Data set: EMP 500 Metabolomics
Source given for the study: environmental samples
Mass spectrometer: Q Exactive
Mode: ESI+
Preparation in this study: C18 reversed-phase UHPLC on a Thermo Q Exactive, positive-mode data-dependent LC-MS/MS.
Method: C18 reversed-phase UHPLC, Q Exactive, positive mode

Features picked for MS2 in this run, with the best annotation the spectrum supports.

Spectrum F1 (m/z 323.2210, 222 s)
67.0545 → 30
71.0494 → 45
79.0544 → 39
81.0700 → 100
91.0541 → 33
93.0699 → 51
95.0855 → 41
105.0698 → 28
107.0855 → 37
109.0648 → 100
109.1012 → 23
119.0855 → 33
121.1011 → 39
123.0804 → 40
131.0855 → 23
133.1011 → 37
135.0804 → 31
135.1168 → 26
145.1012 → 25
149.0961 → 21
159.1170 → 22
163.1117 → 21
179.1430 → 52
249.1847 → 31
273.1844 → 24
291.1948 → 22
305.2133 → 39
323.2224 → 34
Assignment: Ion formula C19H31O4+; adduct and structure open.
Fragment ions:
- 67.0545 C5H7+
- 71.0494 C4H7O+
- 79.0544 C6H7+
- 81.0700 C6H9+
- 91.0541 C7H7+
- 93.0699 C7H9+
- 95.0855 C7H11+
- 105.0698 C8H9+
- 107.0855 C8H11+
- 109.0648 C7H9O+
- 109.1012 C8H13+
- 119.0855 C9H11+
- 121.1011 C9H13+
- 123.0804 C8H11O+
- 131.0855 C10H11+
- 133.1011 C10H13+
- 135.0804 C9H11O+
- 135.1168 C10H15+
- 145.1012 C11H13+
- 149.0961 C10H13O+
- 159.1170 C12H15+
- 163.1117 C11H15O+
- 179.1430 C12H19O+
- 249.1847 C16H25O2+
- 273.1844 C18H25O2+
- 291.1948 C18H27O3+
- 323.2224 C19H31O4+ (precursor)

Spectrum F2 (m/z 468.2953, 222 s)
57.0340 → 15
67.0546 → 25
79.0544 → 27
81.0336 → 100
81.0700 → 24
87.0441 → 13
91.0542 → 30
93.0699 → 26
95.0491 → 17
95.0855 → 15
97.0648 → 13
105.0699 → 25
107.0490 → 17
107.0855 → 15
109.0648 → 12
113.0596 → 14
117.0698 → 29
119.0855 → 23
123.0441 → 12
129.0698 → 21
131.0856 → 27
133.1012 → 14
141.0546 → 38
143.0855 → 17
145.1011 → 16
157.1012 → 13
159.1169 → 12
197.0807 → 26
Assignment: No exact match. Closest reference: [(2E,6Z,10Z)-7,11-bis(acetyloxymethyl)-3,15-dimethylhexadeca-2,6,10,14-tetraenyl] acetate, CC(=O)OCC=C(C)CCC=C(CCC=C(CCC=C(C)C)COC(C)=O)COC(C)=O ([M+NH4]+ 466.3163), shifted by +1.9793 (+O -CH2). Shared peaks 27, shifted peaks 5. Likely C25H38O7, observed as [M+NH4]+. The link is tentative.
Fragment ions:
- 57.0340 C3H5O+
- 67.0546 C5H7+
- 79.0544 C6H7+
- 81.0336 C5H5O+
- 81.0700 C6H9+
- 91.0542 C7H7+
- 93.0699 C7H9+
- 95.0491 C6H7O+
- 95.0855 C7H11+
- 97.0648 C6H9O+
- 105.0699 C8H9+
- 107.0490 C7H7O+
- 107.0855 C8H11+
- 109.0648 C7H9O+
- 117.0698 C9H9+
- 119.0855 C9H11+
- 123.0441 C7H7O2+
- 129.0698 C10H9+
- 131.0856 C10H11+
- 133.1012 C10H13+
- 143.0855 C11H11+
- 145.1011 C11H13+
- 157.1012 C12H13+
- 159.1169 C12H15+

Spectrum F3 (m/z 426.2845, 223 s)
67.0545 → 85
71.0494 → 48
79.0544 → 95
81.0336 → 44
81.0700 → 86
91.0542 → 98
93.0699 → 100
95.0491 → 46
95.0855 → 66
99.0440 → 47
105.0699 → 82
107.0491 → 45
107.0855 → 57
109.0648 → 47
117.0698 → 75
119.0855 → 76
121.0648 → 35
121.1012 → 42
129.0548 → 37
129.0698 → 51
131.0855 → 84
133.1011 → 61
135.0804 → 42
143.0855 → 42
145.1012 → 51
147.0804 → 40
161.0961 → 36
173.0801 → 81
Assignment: Likely formula C23H36O6 ([M+NH4]+, ion C23H40NO6+).
Fragment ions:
- 67.0545 C5H7+
- 71.0494 C4H7O+
- 79.0544 C6H7+
- 81.0336 C5H5O+
- 81.0700 C6H9+
- 91.0542 C7H7+
- 93.0699 C7H9+
- 95.0491 C6H7O+
- 95.0855 C7H11+
- 99.0440 C5H7O2+
- 105.0699 C8H9+
- 107.0491 C7H7O+
- 107.0855 C8H11+
- 109.0648 C7H9O+
- 117.0698 C9H9+
- 119.0855 C9H11+
- 121.0648 C8H9O+
- 121.1012 C9H13+
- 129.0548 C6H9O3+
- 129.0698 C10H9+
- 131.0855 C10H11+
- 133.1011 C10H13+
- 135.0804 C9H11O+
- 143.0855 C11H11+
- 145.1012 C11H13+
- 147.0804 C10H11O+
- 161.0961 C11H13O+
- 173.0801 C8H13O4+
Candidates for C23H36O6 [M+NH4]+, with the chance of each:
- CCC=CCC=CCC(O)C1CC(O)C(C=CC(O)CC=CCCC(=O)OC)O1 (10%)
- not listed (90%)

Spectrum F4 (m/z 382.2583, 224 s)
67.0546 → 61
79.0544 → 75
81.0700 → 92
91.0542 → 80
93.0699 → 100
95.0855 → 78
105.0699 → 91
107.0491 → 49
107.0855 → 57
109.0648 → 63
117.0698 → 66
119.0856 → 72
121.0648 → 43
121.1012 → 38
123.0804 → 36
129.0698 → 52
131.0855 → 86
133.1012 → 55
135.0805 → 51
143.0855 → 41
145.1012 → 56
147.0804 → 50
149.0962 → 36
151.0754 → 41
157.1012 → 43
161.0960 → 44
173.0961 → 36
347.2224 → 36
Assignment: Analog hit: 2(3H)-Furanone, 5-[4-[1-(acetyloxy)-4-oxo-5-[(2Z)-2-penten-1-yl]-2-cyclopenten-1-yl]butyl]dihydro- | CCC=CCC1C(=O)C=CC1(CCCCC1CCC(=O)O1)OC(C)=O | [M+NH4]+ | delta +16.0313 | +CH4. (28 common, 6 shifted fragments) That gives C21H32O5 ([M+NH4]+). The formula is firmer than the structure.
Fragment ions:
- 67.0546 C5H7+
- 79.0544 C6H7+
- 81.0700 C6H9+
- 91.0542 C7H7+
- 93.0699 C7H9+
- 95.0855 C7H11+
- 105.0699 C8H9+
- 107.0491 C7H7O+
- 107.0855 C8H11+
- 109.0648 C7H9O+
- 117.0698 C9H9+
- 119.0856 C9H11+
- 121.0648 C8H9O+
- 121.1012 C9H13+
- 123.0804 C8H11O+
- 129.0698 C10H9+
- 131.0855 C10H11+
- 133.1012 C10H13+
- 135.0805 C9H11O+
- 143.0855 C11H11+
- 145.1012 C11H13+
- 147.0804 C10H11O+
- 149.0962 C10H13O+
- 157.1012 C12H13+
- 161.0960 C11H13O+
- 173.0961 C12H13O+

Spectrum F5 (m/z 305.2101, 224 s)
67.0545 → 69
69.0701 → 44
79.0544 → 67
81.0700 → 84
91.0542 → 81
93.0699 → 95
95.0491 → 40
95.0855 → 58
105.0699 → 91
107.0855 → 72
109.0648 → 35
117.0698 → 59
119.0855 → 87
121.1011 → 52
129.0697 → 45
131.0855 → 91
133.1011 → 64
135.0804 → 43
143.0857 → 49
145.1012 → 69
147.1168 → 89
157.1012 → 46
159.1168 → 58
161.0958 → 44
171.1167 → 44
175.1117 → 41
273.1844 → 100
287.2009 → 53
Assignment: Level 4: C19H28O3 | [M+H]+. Co-elutes with F1, which gives this ion as a fragment: possibly formed in the source.
Fragment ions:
- 67.0545 C5H7+
- 69.0701 C5H9+
- 79.0544 C6H7+
- 81.0700 C6H9+
- 91.0542 C7H7+
- 93.0699 C7H9+
- 95.0491 C6H7O+
- 95.0855 C7H11+
- 105.0699 C8H9+
- 107.0855 C8H11+
- 109.0648 C7H9O+
- 117.0698 C9H9+
- 119.0855 C9H11+
- 121.1011 C9H13+
- 129.0697 C10H9+
- 131.0855 C10H11+
- 133.1011 C10H13+
- 135.0804 C9H11O+
- 143.0857 C11H11+
- 145.1012 C11H13+
- 147.1168 C11H15+
- 157.1012 C12H13+
- 159.1168 C12H15+
- 161.0958 C11H13O+
- 171.1167 C13H15+
- 175.1117 C12H15O+
- 273.1844 C18H25O2+
- 287.2009 C19H27O2+

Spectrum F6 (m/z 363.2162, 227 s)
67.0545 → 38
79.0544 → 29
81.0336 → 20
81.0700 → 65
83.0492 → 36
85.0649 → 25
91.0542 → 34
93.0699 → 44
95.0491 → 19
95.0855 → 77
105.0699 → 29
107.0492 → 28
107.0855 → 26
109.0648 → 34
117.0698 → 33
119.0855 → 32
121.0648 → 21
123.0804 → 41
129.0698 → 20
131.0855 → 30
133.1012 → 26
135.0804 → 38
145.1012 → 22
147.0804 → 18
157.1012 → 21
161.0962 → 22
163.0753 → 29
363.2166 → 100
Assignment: Ion formula C21H31O5+; adduct and structure open.
Fragment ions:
- 67.0545 C5H7+
- 79.0544 C6H7+
- 81.0336 C5H5O+
- 81.0700 C6H9+
- 83.0492 C5H7O+
- 85.0649 C5H9O+
- 91.0542 C7H7+
- 93.0699 C7H9+
- 95.0491 C6H7O+
- 95.0855 C7H11+
- 105.0699 C8H9+
- 107.0492 C7H7O+
- 107.0855 C8H11+
- 109.0648 C7H9O+
- 117.0698 C9H9+
- 119.0855 C9H11+
- 121.0648 C8H9O+
- 123.0804 C8H11O+
- 129.0698 C10H9+
- 131.0855 C10H11+
- 133.1012 C10H13+
- 135.0804 C9H11O+
- 145.1012 C11H13+
- 147.0804 C10H11O+
- 157.1012 C12H13+
- 161.0962 C11H13O+
- 163.0753 C10H11O2+
- 363.2166 C21H31O5+ (precursor)

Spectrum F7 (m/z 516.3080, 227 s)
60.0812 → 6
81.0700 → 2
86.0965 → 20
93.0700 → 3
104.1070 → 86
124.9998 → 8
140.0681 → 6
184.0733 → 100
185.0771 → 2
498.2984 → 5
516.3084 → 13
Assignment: Level 3: LPC 18:4 | C26H46NO7P | [M+H]+.
Fragment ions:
- 60.0812 C3H10N+
- 86.0965 C5H12N+
- 104.1070 C5H14NO+
- 124.9998 C2H6O4P+
- 184.0733 C5H15NO4P+
- 498.2984 C26H45NO6P+
- 516.3084 C26H47NO7P+ (precursor)

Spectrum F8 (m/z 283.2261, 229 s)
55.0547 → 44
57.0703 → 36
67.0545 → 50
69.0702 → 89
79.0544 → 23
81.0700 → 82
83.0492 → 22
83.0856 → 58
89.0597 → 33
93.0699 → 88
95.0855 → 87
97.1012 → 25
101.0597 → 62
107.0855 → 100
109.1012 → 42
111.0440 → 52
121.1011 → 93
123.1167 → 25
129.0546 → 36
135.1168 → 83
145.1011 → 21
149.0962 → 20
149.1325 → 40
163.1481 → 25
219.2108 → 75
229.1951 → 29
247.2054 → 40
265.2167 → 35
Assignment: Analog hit: 2-(7-hydroxy-6-methyloctyl)-2H-furan-5-one | CC(O)C(C)CCCCCC1C=CC(=O)O1 | [M+H]+ | delta +56.0626 | +C4H8. 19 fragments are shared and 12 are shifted. Likely C17H30O3, observed as [M+H]+. The scaffold is a hypothesis.
Fragment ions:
- 55.0547 C4H7+
- 57.0703 C4H9+
- 67.0545 C5H7+
- 69.0702 C5H9+
- 79.0544 C6H7+
- 81.0700 C6H9+
- 83.0856 C6H11+
- 93.0699 C7H9+
- 95.0855 C7H11+
- 97.1012 C7H13+
- 107.0855 C8H11+
- 109.1012 C8H13+
- 121.1011 C9H13+
- 123.1167 C9H15+
- 135.1168 C10H15+
- 145.1011 C11H13+
- 149.0962 C10H13O+
- 149.1325 C11H17+
- 163.1481 C12H19+
- 219.2108 C16H27+
- 229.1951 C17H25+
- 247.2054 C17H27O+
- 265.2167 C17H29O2+
